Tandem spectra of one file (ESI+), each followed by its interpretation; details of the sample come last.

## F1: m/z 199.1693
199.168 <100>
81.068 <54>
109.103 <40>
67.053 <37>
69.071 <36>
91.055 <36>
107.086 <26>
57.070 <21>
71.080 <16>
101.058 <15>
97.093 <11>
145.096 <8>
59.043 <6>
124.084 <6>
The ion is C12H23O2+. Confidence 1.00. Retention time: 1164 s.

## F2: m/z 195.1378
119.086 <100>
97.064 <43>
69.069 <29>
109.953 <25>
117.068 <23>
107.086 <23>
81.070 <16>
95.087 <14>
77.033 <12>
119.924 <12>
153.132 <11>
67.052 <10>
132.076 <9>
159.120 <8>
The ion is C12H19O2+. Confidence 0.98. Retention time: 1165 s.
Possible structures for C12H18O2 [M+H]+ (probability): Cnidilide, CCCCC1OC(=O)C2C=CCCC12 18%; C=C(C)C1CC=C(C)C(OC(C)=O)C1 11%; 3-hydroxy-3a,8-dimethyl-1,2,3,4,5,7-hexahydroazulen-6-one, CC1=C2CCC(O)C2(C)CCC(=O)C1 6%; 3-ethylidene-2-methyl-2-(3-oxobutyl)cyclopentan-1-one, CC=C1CCC(=O)C1(C)CCC(C)=O 5%; Teuhetenone A, CC1(O)CCCC2(C)CCC(=O)C=C12 4%; none of these 56%

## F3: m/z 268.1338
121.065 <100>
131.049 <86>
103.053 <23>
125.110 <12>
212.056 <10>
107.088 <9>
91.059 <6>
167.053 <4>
The ion is C17H18NO2+. Confidence 1.00. Retention time: 1153 s.

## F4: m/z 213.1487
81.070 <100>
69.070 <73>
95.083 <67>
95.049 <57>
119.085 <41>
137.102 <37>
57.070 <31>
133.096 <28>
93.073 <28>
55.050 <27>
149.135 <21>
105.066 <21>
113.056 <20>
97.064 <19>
The ion is C12H21O3+. Confidence 0.99. Retention time: 1171 s.
Possible structures for C12H20O3 [M+H]+ (probability): (6-methyl-2-oxo-3-propan-2-ylcyclohexyl)methyl formate, CC(C)C1CCC(C)C(COC=O)C1=O 12%; none of these 88%

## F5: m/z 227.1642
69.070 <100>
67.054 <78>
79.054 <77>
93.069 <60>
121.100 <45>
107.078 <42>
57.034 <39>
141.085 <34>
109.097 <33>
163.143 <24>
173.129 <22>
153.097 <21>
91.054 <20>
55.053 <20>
The ion is C13H23O3+. Confidence 0.93. Retention time: 1188 s.

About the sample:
Sample origin: Nocardia sp.
MS platform: 6530A Q-TOF LC/MS
Strain: CC227C
Latitude and longitude as deposited: 26.59 N, 102.03 W
Dataset: Mexican Actinobacterial Isolates
Keywords: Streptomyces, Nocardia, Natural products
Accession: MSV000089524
